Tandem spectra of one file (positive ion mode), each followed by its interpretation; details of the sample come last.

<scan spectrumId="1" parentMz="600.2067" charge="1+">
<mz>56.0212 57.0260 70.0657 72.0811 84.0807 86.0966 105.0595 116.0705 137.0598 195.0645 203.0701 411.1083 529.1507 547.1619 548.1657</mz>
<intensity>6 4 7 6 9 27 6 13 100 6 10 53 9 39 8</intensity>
<ion>"" "" "" "" "" "" "" "" "C8H9O2+" "C10H11O4+" "C12H11O3+" "C22H19O8+" "C30H25O9+ (loss of H9NO3)" "C30H27O10+ (loss of 2 H2O + NH3)" ""</ion>
</scan>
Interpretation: The ion is C30H34NO12+. tR 3.3 min.

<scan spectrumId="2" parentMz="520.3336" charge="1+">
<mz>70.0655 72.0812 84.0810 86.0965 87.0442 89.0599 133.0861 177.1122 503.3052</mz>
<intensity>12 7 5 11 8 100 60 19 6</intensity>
<ion>"" "" "" "" "C4H7O2+" "C4H9O2+" "C6H13O3+" "C8H17O4+" "C22H47O12+ (loss of NH3)"</ion>
</scan>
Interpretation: The ion is C22H50NO12+. Likely class: Organooxygen compounds. tR 2.4 min.

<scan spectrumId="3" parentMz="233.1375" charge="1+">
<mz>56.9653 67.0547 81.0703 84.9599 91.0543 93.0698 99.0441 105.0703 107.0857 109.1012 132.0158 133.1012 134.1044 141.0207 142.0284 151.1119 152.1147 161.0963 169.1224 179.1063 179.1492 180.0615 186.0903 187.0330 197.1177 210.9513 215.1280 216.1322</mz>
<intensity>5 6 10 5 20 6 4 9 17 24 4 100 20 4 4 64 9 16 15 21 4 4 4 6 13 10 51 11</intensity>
<ion>"" "C5H7+" "C6H9+" "" "C7H7+" "C7H9+" "" "C8H9+" "C8H11+" "C8H13+" "" "C10H13+" "" "" "" "C10H15O+ (loss of CH6O4)" "" "C11H13O+ (loss of H8O4)" "C10H17O2+ (loss of CH2O2 + H2O)" "C11H15O2+ (loss of 3 H2O)" "" "" "" "" "C11H17O3+ (loss of 2 H2O)" "" "C11H19O4+ (loss of H2O)" ""</ion>
</scan>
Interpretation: Likely formula C11H20O5 ([M+H]+, ion C11H21O5+). tR 2.7 min.
Structure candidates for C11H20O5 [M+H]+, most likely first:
3-hydroxyundecanedioic acid, O=C(O)CCCCCCCC(O)CC(=O)O, p=0.45
something else, p=0.55

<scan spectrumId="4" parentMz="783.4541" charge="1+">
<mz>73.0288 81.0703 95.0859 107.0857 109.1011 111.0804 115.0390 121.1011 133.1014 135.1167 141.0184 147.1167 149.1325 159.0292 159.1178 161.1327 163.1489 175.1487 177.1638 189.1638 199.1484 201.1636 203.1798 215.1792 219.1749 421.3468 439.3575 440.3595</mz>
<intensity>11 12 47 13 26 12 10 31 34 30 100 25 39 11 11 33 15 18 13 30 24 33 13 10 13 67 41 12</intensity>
<ion>"C3H5O2+" "C6H9+" "C7H11+" "C8H11+" "C8H13+" "C7H11O+" "C5H7O3+" "" "C10H13+" "C10H15+" "C6H5O4+" "C11H15+" "C11H17+" "C6H7O5+" "C12H15+" "C12H17+" "C12H19+" "C13H19+" "C13H21+" "C14H21+" "C15H19+" "C15H21+" "C15H23+" "C16H23+" "C15H23O+" "C30H45O+" "C30H47O2+" ""</ion>
</scan>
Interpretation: Likely formula C41H66O14 ([M+H]+, ion C41H67O14+). tR 3.5 min.

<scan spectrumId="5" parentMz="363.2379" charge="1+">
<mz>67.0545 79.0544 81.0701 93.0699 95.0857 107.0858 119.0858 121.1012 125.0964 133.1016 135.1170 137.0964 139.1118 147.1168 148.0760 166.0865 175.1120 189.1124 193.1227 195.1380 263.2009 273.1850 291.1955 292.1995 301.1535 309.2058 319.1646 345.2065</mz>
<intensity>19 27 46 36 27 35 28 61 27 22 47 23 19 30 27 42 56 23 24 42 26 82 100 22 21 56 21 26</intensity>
<ion>"C5H7+" "C6H7+" "C6H9+" "C7H9+" "C7H11+" "C8H11+" "C9H11+" "" "C8H13O+" "C10H13+" "C10H15+" "C9H13O+" "C9H15O+" "C11H15+" "" "" "C12H15O+" "C9H17O4+" "C12H17O2+" "C12H19O2+" "C17H27O2+" "C18H25O2+ (loss of H10O5)" "C18H27O3+ (loss of H8O4)" "" "" "C18H29O4+ (loss of 3 H2O)" "" ""</ion>
</scan>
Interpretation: Likely formula C18H34O7 ([M+H]+, ion C18H35O7+). tR 3.1 min.

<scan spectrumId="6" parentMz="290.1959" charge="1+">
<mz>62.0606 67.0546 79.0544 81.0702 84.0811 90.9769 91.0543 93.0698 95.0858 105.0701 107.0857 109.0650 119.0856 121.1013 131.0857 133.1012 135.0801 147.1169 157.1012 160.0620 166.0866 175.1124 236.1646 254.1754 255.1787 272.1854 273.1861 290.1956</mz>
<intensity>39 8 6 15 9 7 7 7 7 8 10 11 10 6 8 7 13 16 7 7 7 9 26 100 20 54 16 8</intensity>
<ion>"C2H8NO+" "C5H7+" "C6H7+" "C6H9+" "C5H10N+" "" "C7H7+" "C7H9+" "C7H11+" "C8H9+" "C8H11+" "C7H9O+" "C9H11+" "" "C10H11+" "C10H13+" "C9H11O+" "C11H15+" "C12H13+" "" "" "C12H15O+" "C14H22NO2+ (loss of 3 H2O)" "C14H24NO3+ (loss of 2 H2O)" "" "C14H26NO4+ (loss of H2O)" "" "C14H28NO5+ precursor"</ion>
</scan>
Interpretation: Likely formula C14H27NO5 ([M+H]+, ion C14H28NO5+). tR 2.5 min.

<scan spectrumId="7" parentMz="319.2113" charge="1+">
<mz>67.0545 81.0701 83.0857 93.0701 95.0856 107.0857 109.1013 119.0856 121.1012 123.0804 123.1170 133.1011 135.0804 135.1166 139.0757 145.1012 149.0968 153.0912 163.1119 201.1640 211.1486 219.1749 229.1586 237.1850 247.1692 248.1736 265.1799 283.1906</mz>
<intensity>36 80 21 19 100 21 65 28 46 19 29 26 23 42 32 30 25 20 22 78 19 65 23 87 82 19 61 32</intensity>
<ion>"C5H7+" "C6H9+" "C6H11+" "C7H9+" "C7H11+" "C8H11+" "C8H13+" "C9H11+" "" "C8H11O+" "C9H15+" "C10H13+" "C9H11O+" "C10H15+" "C8H11O2+" "C11H13+" "C10H13O+" "C9H13O2+" "C11H15O+" "C15H21+" "" "C15H23O+" "C16H21O+ (loss of H10O5)" "C15H25O2+ (loss of CH6O4)" "C16H23O2+ (loss of H8O4)" "" "C16H25O3+ (loss of 3 H2O)" "C16H27O4+ (loss of 2 H2O)"</ion>
</scan>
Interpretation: Likely formula C16H30O6 ([M+H]+, ion C16H31O6+). Likely class: Fatty Acyls. tR 3.2 min.
Structure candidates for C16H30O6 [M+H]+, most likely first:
7,8-dihydroxyhexadecanedioic acid, O=C(O)CCCCCCCC(O)C(O)CCCCCC(=O)O, p=0.23
something else, p=0.77

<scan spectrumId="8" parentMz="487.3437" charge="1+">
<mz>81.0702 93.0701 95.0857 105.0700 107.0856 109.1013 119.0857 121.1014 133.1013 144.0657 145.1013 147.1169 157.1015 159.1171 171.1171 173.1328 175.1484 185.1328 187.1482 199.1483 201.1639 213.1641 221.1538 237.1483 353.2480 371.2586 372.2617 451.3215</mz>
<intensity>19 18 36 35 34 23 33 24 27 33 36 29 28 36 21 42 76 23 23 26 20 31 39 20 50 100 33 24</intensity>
<ion>"C6H9+" "C7H9+" "C7H11+" "C8H9+" "C8H11+" "C8H13+" "C9H11+" "" "C10H13+" "" "C11H13+" "C11H15+" "C12H13+" "C12H15+" "C13H15+" "C13H17+" "C13H19+" "C14H17+" "C14H19+" "C15H19+" "C15H21+" "C16H21+" "C14H21O2+" "C14H21O3+" "C24H33O2+" "C24H35O3+" "" "C30H43O3+ (loss of 2 H2O)"</ion>
</scan>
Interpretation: Likely formula C30H46O5 ([M+H]+, ion C30H47O5+). tR 3.6 min.

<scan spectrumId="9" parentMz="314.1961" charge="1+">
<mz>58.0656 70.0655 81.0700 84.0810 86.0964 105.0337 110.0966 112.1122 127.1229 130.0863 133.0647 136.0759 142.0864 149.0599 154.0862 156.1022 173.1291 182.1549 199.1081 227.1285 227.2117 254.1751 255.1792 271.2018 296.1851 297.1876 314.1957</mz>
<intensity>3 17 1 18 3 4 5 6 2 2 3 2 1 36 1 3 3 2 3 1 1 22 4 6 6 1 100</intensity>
<ion>"C3H8N+" "C4H8N+" "" "C5H10N+" "C5H12N+" "C7H5O+" "C7H12N+" "C7H14N+" "" "C6H12NO2+" "C9H9O+" "C8H10NO+" "" "C9H9O2+" "C8H12NO2+" "C8H14NO2+" "" "C11H20NO+" "" "" "" "C14H24NO3+ (loss of C2H4O2)" "" "" "C16H26NO4+ (loss of H2O)" "" "C16H28NO5+ precursor"</ion>
</scan>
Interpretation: Level 4: C16H27NO5 | [M+H]+. tR 2.6 min.

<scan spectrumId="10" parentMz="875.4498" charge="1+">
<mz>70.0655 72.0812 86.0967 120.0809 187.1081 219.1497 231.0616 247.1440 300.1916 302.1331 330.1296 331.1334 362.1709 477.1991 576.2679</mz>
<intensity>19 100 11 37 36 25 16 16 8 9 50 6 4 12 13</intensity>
<ion>"C4H8N+" "C4H10N+" "C5H12N+" "C8H10N+" "C8H15N2O3+" "C13H19N2O+" "" "C14H19N2O2+" "C14H26N3O4+" "" "" "" "" "" ""</ion>
</scan>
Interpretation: Likely formula C41H62N8O13 ([M+H]+, ion C41H63N8O13+). tR 3.0 min.

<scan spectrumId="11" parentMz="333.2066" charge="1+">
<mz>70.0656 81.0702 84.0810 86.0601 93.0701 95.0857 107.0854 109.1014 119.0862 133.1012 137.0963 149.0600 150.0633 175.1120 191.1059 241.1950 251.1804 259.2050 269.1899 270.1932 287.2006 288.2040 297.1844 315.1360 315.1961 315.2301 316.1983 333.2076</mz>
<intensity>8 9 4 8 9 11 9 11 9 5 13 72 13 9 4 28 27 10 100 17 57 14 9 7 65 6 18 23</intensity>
<ion>"" "C6H9+" "" "" "C7H9+" "C7H11+" "C8H11+" "C8H13+" "C9H11+" "C10H13+" "C9H13O+" "C9H9O2+" "" "C12H15O+" "C12H15O2+" "C18H25+ (loss of C2H4O4)" "C19H23+ (loss of CH6O4)" "C18H27O+ (loss of C2H2O3)" "C19H25O+ (loss of CH2O2 + H2O)" "" "C19H27O2+ (loss of CH2O2)" "" "C20H25O2+ (loss of 2 H2O)" "" "C20H27O3+ (loss of H2O)" "" "" "C20H29O4+ precursor"</ion>
</scan>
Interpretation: The ion is C20H29O4+. tR 2.7 min.

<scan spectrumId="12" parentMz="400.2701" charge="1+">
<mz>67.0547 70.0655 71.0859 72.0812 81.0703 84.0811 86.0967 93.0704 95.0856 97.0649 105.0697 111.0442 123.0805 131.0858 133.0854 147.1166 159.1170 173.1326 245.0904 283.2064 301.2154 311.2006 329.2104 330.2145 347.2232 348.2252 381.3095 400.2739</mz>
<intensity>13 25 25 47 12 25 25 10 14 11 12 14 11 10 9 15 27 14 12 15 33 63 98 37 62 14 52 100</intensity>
<ion>"C5H7+" "" "C5H11+" "" "C6H9+" "" "" "C7H9+" "C7H11+" "C6H9O+" "C8H9+" "C6H7O2+" "C8H11O+" "C10H11+" "" "C11H15+" "C12H15+" "C13H17+" "C10H15NO6+•" "C20H27O+" "C20H29O2+ (loss of CH9NO4)" "C21H27O2+ (loss of H11NO4)" "C21H29O3+ (loss of H9NO3)" "" "C21H31O4+ (loss of 2 H2O + NH3)" "" "" "C21H38NO6+ precursor"</ion>
</scan>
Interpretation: The ion is C21H38NO6+. tR 2.9 min.

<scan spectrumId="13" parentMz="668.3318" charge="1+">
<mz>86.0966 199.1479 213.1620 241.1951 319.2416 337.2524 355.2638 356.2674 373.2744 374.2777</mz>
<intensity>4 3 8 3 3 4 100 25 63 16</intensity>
<ion>"" "" "" "" "" "C24H33O+" "C24H35O2+" "" "C24H37O3+" ""</ion>
</scan>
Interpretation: Likely formula C30H50O13S ([M+NH4]+, ion C30H54NO13S+). Likely class: Steroids and steroid derivatives. tR 3.5 min.

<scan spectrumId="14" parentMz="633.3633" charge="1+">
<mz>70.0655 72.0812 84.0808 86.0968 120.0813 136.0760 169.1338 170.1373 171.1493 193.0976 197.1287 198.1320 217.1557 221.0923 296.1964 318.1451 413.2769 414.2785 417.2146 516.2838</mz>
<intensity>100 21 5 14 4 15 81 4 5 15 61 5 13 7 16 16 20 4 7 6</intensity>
<ion>"C4H8N+" "C4H10N+" "C5H10N+" "C5H12N+" "" "C8H10NO+" "C9H17N2O+" "" "C9H19N2O+" "C10H13N2O2+" "C10H17N2O2+" "" "C10H21N2O3+" "C11H13N2O3+" "C15H26N3O3+" "C16H20N3O4+" "C20H37N4O5+" "" "C21H29N4O5+" "C26H38N5O6+"</ion>
</scan>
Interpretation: Likely formula C31H48N6O8 ([M+H]+, ion C31H49N6O8+). tR 2.6 min.
Structure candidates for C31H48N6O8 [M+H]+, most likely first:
CC(C)C(NC(=O)C(NC(=O)C(NC(=O)C1CCCN1C(=O)C(Cc1ccc(O)cc1)NC(=O)CN)C(C)C)C(C)C)C(=O)O (in silico), p=0.22
something else, p=0.78

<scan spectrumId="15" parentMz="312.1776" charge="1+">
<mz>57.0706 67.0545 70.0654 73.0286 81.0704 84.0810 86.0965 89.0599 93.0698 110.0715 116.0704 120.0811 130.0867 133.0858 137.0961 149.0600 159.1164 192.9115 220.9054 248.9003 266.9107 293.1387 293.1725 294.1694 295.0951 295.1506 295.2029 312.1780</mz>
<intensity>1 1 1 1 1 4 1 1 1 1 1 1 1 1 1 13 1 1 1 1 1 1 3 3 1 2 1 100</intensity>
<ion>"C4H9+" "C5H7+" "C4H8N+" "C3H5O2+" "C6H9+" "C5H10N+" "C5H12N+" "C4H9O2+" "C7H9+" "" "C5H10NO2+" "C8H10N+" "C6H12NO2+" "C6H13O3+" "C9H13O+" "C9H9O2+" "C12H15+" "" "" "" "" "" "" "C14H25NNaO4+ (loss of H2O)" "" "C14H24NaO5+ (loss of NH3)" "" "C14H27NNaO5+ precursor"</ion>
</scan>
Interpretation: Likely formula C14H27NO5 ([M+Na]+, ion C14H27NNaO5+). This ion alone may not settle the call. tR 2.5 min.

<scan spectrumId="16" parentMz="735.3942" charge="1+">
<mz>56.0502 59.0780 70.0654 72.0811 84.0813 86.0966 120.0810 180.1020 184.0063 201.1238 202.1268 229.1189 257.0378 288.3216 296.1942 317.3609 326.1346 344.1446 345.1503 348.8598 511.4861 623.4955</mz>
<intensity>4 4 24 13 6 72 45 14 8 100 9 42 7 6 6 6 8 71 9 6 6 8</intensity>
<ion>"C3H6N+" "" "C4H8N+" "C4H10N+" "C5H10N+" "C5H12N+" "C8H10N+" "C10H14NO2+" "" "C9H17N2O3+" "" "" "" "" "C10H26N5O5+" "" "C14H20N3O6+" "" "" "" "" ""</ion>
</scan>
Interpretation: Likely formula C35H54N6O11 ([M+H]+, ion C35H55N6O11+). tR 3.4 min.

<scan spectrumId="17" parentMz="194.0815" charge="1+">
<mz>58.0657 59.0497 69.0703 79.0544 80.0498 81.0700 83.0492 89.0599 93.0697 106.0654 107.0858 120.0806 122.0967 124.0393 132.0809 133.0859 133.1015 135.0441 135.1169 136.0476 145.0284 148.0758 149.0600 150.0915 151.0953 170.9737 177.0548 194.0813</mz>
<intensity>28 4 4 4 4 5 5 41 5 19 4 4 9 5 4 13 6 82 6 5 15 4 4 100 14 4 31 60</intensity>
<ion>"C3H8N+" "C3H7O+" "C5H9+" "C6H7+" "C5H6N+" "C6H9+" "C5H7O+" "C4H9O2+" "C7H9+" "C7H8N+ (loss of C3H4O3)" "C8H11+ (loss of C2HNO3)" "" "C8H12N+ (loss of C2O3)" "C6H6NO2+ (loss of C4H6O)" "C9H10N+ (loss of CH2O3)" "" "" "C8H7O2+ (loss of C2H5NO)" "" "" "C9H5O2+ (loss of CH7NO)" "" "" "C9H12NO+ (loss of CO2)" "" "" "C10H9O3+ (loss of NH3)" "C10H12NO3+ precursor"</ion>
</scan>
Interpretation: Best ion formula, uncertain: C10H12NO3+. tR 2.7 min.

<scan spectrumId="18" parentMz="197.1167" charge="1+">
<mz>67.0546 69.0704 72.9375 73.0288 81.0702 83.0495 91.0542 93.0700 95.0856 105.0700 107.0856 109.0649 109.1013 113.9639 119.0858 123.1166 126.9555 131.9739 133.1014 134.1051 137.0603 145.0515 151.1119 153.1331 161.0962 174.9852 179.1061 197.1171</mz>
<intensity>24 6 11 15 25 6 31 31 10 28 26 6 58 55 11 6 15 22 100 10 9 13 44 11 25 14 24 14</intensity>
<ion>"C5H7+" "C5H9+" "" "C3H5O2+" "C6H9+" "C5H7O+" "C7H7+" "C7H9+" "C7H11+" "C8H9+ (loss of C3H8O3)" "C8H11+ (loss of C3H6O3)" "C7H9O+ (loss of C4H8O2)" "C8H13+ (loss of C3H4O3)" "" "C9H11+ (loss of C2H6O3)" "C9H15+ (loss of C2H2O3)" "" "" "C10H13+ (loss of CH2O2 + H2O)" "" "C8H9O2+ (loss of C3H8O)" "" "C10H15O+ (loss of CH2O2)" "" "C11H13O+ (loss of 2 H2O)" "" "C11H15O2+ (loss of H2O)" "C11H17O3+ precursor"</ion>
</scan>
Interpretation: The ion is C11H17O3+. tR 2.7 min.

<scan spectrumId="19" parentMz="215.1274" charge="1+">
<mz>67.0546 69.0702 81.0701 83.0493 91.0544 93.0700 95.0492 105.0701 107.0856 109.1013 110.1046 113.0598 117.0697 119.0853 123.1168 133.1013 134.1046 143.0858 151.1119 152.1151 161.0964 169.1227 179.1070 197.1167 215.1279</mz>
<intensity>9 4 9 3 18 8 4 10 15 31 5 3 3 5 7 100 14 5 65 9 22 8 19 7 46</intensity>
<ion>"C5H7+" "" "C6H9+" "" "C7H7+" "C7H9+" "" "C8H9+" "C8H11+" "C8H13+" "" "" "" "C9H11+ (loss of C2H8O4)" "C9H15+ (loss of C2H4O4)" "C10H13+ (loss of CH6O4)" "" "C11H11+ (loss of H8O4)" "C10H15O+ (loss of CH2O2 + H2O)" "" "C11H13O+ (loss of 3 H2O)" "C10H17O2+ (loss of CH2O2)" "C11H15O2+ (loss of 2 H2O)" "C11H17O3+ (loss of H2O)" "C11H19O4+ precursor"</ion>
</scan>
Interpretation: The ion is C11H19O4+. tR 2.7 min.

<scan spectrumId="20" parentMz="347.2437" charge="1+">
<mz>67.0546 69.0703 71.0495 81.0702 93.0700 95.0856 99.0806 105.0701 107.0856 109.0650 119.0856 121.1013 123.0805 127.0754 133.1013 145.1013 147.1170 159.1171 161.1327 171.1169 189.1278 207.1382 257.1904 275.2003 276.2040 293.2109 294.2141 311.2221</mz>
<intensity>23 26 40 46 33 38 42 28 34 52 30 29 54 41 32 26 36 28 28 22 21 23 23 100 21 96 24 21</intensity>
<ion>"C5H7+" "C5H9+" "C4H7O+" "C6H9+" "C7H9+" "C7H11+" "C6H11O+" "C8H9+" "C8H11+" "C7H9O+" "C9H11+" "" "C8H11O+" "C7H11O2+" "C10H13+" "C11H13+" "C11H15+" "C12H15+" "C12H17+" "C13H15+" "C13H17O+" "" "C18H25O+ (loss of H10O5)" "C18H27O2+ (loss of H8O4)" "" "C18H29O3+ (loss of 3 H2O)" "" "C18H31O4+ (loss of 2 H2O)"</ion>
</scan>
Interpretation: Likely formula C18H34O6 ([M+H]+, ion C18H35O6+). Likely class: Fatty Acyls. tR 3.0 min.

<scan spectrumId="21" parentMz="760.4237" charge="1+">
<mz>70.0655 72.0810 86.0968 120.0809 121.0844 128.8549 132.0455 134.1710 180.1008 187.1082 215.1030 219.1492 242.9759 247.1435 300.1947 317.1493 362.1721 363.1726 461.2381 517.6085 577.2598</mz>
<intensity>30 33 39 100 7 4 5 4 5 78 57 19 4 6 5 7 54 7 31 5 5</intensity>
<ion>"C4H8N+" "C4H10N+" "C5H12N+" "C8H10N+" "" "" "C8H6NO+" "" "" "C8H15N2O3+" "" "C13H19N2O+" "" "C14H19N2O2+" "" "C17H21N2O4+" "" "" "" "" "C26H37N6O9+"</ion>
</scan>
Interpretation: Likely formula C37H57N7O10 ([M+H]+, ion C37H58N7O10+). tR 3.0 min.

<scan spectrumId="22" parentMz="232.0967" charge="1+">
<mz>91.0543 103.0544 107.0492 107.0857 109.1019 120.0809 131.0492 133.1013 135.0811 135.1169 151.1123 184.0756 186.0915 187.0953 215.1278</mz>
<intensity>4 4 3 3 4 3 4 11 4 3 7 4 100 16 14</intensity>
<ion>"" "C8H7+" "" "" "" "" "C9H7O+" "C10H13+ (loss of C3HNO3)" "" "" "" "C12H10NO+ (loss of CH4O2)" "C12H12NO+ (loss of CH2O2)" "" ""</ion>
</scan>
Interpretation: The ion is C13H14NO3+. tR 2.5 min.
Structure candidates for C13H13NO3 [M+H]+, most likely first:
O=C(O)C(Cc1ccccc1)N1CC=CC1=O (in silico), p=0.08
2-(furan-2-ylamino)-3-phenylpropanoic acid, O=C(O)C(Cc1ccccc1)Nc1ccco1, p=0.04
something else, p=0.88

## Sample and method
Source: Mus musculus
Instrument: Q Exactive
Sample: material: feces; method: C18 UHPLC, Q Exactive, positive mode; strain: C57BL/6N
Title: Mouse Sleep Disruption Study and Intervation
Tags: Sleep Disruption
